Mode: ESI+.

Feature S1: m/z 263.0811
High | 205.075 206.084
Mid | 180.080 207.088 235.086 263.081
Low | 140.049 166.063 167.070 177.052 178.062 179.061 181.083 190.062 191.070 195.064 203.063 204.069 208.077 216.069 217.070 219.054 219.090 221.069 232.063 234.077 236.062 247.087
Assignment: Ion C16H11N2O2+, likely [M+H]+ of C16H10N2O2; structure open. Observed at 274 s.
Assigned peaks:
  263.081 C16H11N2O2+ precursor
  235.086 C15H11N2O+ (CO lost)
  232.063 C15H8N2O+•
  221.069 C14H9N2O+ (C2H2O lost)
  219.090 C15H11N2+ (CO2 lost)
  208.077 C14H10NO+ (C2HNO lost)
  206.084 C14H10N2+•
  205.075 C14H9N2+ (C2H2O2 lost)
  180.080 C13H10N+ (C3HNO2 lost)
  179.061 C12H7N2+ (C4H4O2 lost)
Candidates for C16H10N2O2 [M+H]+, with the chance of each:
  0.35 Styelsamine C, O=Cc1cc(O)c2nccc3c2c1Nc1ccccc1-3
  0.07 3,8-dihydroindolo[7,6-g]indole-1,6-dicarbaldehyde, O=Cc1c[nH]c2c1ccc1c2ccc2c(C=O)c[nH]c21
  0.06 2,3-bis(furan-2-yl)quinoxaline, c1coc(-c2nc3ccccc3nc2-c2ccco2)c1
  0.52 other

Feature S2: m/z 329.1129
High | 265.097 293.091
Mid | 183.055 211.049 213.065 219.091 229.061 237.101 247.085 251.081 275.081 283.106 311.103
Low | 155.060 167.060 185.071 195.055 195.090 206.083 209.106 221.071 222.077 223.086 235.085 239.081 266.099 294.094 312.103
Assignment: Ion C17H17N2O5+, likely [M+H]+ of C17H16N2O5; structure open. Likely class: Harmala alkaloids. Observed at 275 s.
Assigned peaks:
  311.103 C17H15N2O4+ (H2O lost)
  293.091 C17H13N2O3+ (2 H2O lost)
  283.106 C16H15N2O3+ (CH2O2 lost)
  275.081 C17H11N2O2+ (3 H2O lost)
  265.097 C16H13N2O2+ (CH2O2 + H2O lost)
  251.081 C15H11N2O2+ (C2H6O3 lost)
  247.085 C16H11N2O+ (CH6O4 lost)
  239.081 C14H11N2O2+ (C3H6O3 lost)
  237.101 C15H13N2O+ (C2H4O4 lost)
  235.085 C15H11N2O+ (C2H6O4 lost)
  229.061 C12H9N2O3+
  223.086 C14H11N2O+
  222.077 C11H12NO4+
  221.071 C14H9N2O+
  219.091 C15H11N2+
  213.065 C12H9N2O2+
  211.049 C12H7N2O2+
  209.106 C14H13N2+
  206.083 C11H12NO3+
  195.055 C12H7N2O+
  185.071 C11H9N2O+
  183.055 C11H7N2O+
  167.060 C11H7N2+
  155.060 C10H7N2+
Candidates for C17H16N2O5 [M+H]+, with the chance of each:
  0.17 O=C(O)c1cc2c([nH]c3ccccc32)c(C(=O)CCC(O)CO)n1 (in silico)
  0.83 other

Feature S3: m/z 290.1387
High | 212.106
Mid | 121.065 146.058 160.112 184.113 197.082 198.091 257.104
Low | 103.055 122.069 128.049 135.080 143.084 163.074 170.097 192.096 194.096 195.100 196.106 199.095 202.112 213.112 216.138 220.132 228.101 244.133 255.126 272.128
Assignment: Ion C16H20NO4+, likely [M+H]+ of C16H19NO4; structure open. Observed at 277 s.
Assigned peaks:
  272.128 C16H18NO3+ (H2O lost)
  257.104 C15H15NO3+•
  244.133 C15H18NO2+ (CH2O2 lost)
  228.101 C14H14NO2+ (C2H6O2 lost)
  216.138 C14H18NO+ (C2H2O3 lost)
  212.106 C14H14NO+ (C2H6O3 lost)
  198.091 C13H12NO+ (C3H8O3 lost)
  197.082 C13H11NO+•
  184.113 C13H14N+
  170.097 C12H12N+
  160.112 C11H14N+
  135.080 C9H11O+
  128.049 C9H6N+
  121.065 C8H9O+
  103.055 C8H7+

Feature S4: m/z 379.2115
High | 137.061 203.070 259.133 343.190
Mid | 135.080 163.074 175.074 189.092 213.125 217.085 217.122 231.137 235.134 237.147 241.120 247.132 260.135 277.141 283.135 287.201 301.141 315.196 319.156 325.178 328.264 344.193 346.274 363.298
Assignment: Ion C21H31O6+, likely [M+H]+ of C21H30O6; structure open. Observed at 278 s.
Assigned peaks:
  343.190 C21H27O4+ (2 H2O lost)
  325.178 C21H25O3+ (3 H2O lost)
  319.156 C18H23O5+ (C3H8O lost)
  315.196 C20H27O3+ (CH2O2 + H2O lost)
  287.201 C19H27O2+ (C2H4O4 lost)
  283.135 C18H19O3+ (C3H12O3 lost)
  259.133 C16H19O3+
  247.132 C15H19O3+
  237.147 C14H21O3+
  235.134 C14H19O3+
  231.137 C15H19O2+
  217.122 C14H17O2+
  217.085 C13H13O3+
  203.070 C12H11O3+
  189.092 C12H13O2+
  137.061 C8H9O2+
  135.080 C9H11O+

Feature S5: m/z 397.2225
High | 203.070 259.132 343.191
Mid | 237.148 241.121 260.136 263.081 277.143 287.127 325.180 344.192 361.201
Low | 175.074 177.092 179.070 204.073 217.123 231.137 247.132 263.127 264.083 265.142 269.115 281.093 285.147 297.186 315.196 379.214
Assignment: Ion C21H33O7+, likely [M+H]+ of C21H32O7; structure open. Observed at 279 s.
Assigned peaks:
  379.214 C21H31O6+ (H2O lost)
  361.201 C21H29O5+ (2 H2O lost)
  343.191 C21H27O4+ (3 H2O lost)
  325.180 C21H25O3+ (H8O4 lost)
  315.196 C20H27O3+ (CH6O4 lost)
  297.186 C20H25O2+
  285.147 C18H21O3+
  277.143 C16H21O4+
  265.142 C15H21O4+
  263.127 C15H19O4+
  247.132 C15H19O3+
  237.148 C14H21O3+
  231.137 C15H19O2+
  217.123 C14H17O2+
  203.070 C12H11O3+
  179.070 C10H11O3+
  177.092 C11H13O2+

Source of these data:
Source given for the study: food fermentation metagenome
MS platform: maXis
Preparation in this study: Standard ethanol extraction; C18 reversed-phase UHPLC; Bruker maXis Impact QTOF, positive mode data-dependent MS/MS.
Study design: Beverage samples (teas, coffees, juices, sodas, milks, beers, wines, fermented drinks) were profiled by untargeted LC-MS/MS after ethanol extraction. The study catalogues food metabolomes for a food ontology; there is no treatment design.
Method: C18 UHPLC, positive mode, maXis Impact
Material: pumpkin beer home brew AS sample
Beverage type: grain/grass
Extract: ethanol
Project: GFOP - Food - Beverage - plate28 beverage
